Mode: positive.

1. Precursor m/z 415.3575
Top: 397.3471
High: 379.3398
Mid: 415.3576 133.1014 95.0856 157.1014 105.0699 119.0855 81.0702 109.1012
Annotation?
Peaks explained: 397.3471 C28H45O+, 157.1014 C12H13+, 133.1014 C10H13+, 119.0855 C9H11+, 105.0699 C8H9+, 95.0856 C7H11+. Ion formula C28H47O2+; adduct and structure open. Estimated probability 0.98. Elutes at 8.2 min.
Candidates for C28H46O2 [M+H]+, with the chance of each: C=C1C(=CC=C2CCCC3(C)C2CCC3C(C)CCC(C)C(C)C)CC(O)CC1O (9%); CC(C)C(C)C(O)CC(C)C1CCC2C3=CC=C4CC(O)CCC4(C)C3CCC21C (8%); CC(C)C(C)CCC(C)C1CCC2C3=CCC4CC(O)CCC4(C)C3C(=O)CC21C (in silico) (4%); none of these (79%)

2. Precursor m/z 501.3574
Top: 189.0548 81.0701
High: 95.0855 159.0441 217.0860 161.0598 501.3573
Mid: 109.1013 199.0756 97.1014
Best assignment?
Ion formula C31H49O5+; adduct and structure open. Likely class: Prenol lipids. Estimated probability 0.97. Elutes at 8.4 min.

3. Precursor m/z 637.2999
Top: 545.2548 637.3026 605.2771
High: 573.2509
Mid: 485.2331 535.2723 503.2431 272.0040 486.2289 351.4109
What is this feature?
Likely formula C37H40N4O6 ([M+H]+, ion C37H41N4O6+). Estimated probability 0.96. Elutes at 8.8 min.
Candidates for C37H40N4O6 [M+H]+, with the chance of each: C=Cc1c(C)c2cc3nc(c(CC(=O)OC)c4nc(cc5[nH]c(cc1[nH]2)c(C)c5CC)C(C)=C4C(=O)OC)C(=CCC(=O)OC)C3C (26%); C=Cc1c(C)c2cc3nc(c(CCC(=O)OC)c4nc(cc5[nH]c(cc1[nH]2)c(C)c5CC)C(C)=C4C(=O)OC)C(CCC(=O)O)=C3C (3%); none of these (71%)

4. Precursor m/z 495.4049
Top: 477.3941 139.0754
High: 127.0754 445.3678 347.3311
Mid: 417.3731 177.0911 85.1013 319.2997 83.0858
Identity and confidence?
Fragments: 477.3941 C30H53O4+, 445.3678 C29H49O3+, 417.3731 C28H49O2+, 347.3311 C24H43O+, 139.0754 C8H11O2+, 127.0754 C7H11O2+. Ion formula C30H55O5+; adduct and structure open. Estimated probability 0.99. Elutes at 8.9 min.

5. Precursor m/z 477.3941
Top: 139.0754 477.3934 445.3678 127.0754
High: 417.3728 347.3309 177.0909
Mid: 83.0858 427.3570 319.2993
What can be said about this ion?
Ion formula C30H53O4+; adduct and structure open. Estimated probability 0.99. Elutes at 8.9 min.

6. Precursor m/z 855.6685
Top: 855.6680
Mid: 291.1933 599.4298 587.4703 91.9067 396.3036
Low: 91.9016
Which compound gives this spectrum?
Not annotated. Elutes at 8.9 min.

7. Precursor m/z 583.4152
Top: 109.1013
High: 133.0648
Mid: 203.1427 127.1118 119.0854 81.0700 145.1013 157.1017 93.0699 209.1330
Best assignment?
Ion formula C40H55O3+; adduct and structure open. Estimated probability 1.00. Elutes at 9.0 min.

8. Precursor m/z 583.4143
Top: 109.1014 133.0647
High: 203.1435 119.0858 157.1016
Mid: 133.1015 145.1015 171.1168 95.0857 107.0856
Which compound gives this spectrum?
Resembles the [M+H]+ spectrum of Canthaxanthin (Euglenanone) (CC(C=CC=C(C)C=CC1=C(C)C(=O)CCC1(C)C)=CC=CC=C(C)C=CC=C(C)C=CC1=C(C)C(=O)CCC1(C)C, m/z 565.4040); the precursor differs by +H2O. Ion formula C40H55O3+. The link is tentative. Elutes at 9.1 min.

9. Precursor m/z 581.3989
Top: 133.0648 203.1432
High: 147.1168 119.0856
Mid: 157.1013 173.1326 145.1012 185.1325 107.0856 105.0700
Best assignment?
Ion formula C40H53O3+; adduct and structure open. Estimated probability 0.96. Elutes at 9.1 min.

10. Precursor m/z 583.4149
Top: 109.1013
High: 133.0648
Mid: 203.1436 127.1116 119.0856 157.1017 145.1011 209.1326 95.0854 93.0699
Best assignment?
Ion formula C40H55O3+; adduct and structure open. Likely class: Prenol lipids. Estimated probability 1.00. Elutes at 9.2 min.

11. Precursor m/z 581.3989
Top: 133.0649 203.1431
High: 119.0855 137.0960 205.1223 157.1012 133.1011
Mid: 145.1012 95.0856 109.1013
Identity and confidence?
Peaks explained: 203.1431 C14H19O+, 137.0960 C9H13O+, 133.0649 C9H9O+, 119.0855 C9H11+. Level 3: related to the [M+H]+ ion of Canthaxanthin (Euglenanone), CC(C=CC=C(C)C=CC1=C(C)C(=O)CCC1(C)C)=CC=CC=C(C)C=CC=C(C)C=CC1=C(C)C(=O)CCC1(C)C, with +O (+15.9949 Da). Likely C40H52O3, observed as [M+H]+. Most simply an extra oxygen (hydroxylated or oxidized form), position undetermined. Treat the relationship as a lead only. Elutes at 9.2 min.

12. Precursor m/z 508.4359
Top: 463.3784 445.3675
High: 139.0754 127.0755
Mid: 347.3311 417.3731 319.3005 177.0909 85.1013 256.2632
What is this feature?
Main product ions: 463.3784 C29H51O4+, 445.3675 C29H49O3+, 417.3731 C28H49O2+, 347.3311 C24H43O+, 139.0754 C8H11O2+, 127.0755 C7H11O2+. Tentative composition C31H58NO4+. Estimated probability 0.83. Elutes at 9.3 min.

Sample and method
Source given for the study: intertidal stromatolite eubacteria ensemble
Mass spectrometer: Q Exactive
Preparation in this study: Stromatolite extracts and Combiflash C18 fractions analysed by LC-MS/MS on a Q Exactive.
Setting: intertidal pool
Title: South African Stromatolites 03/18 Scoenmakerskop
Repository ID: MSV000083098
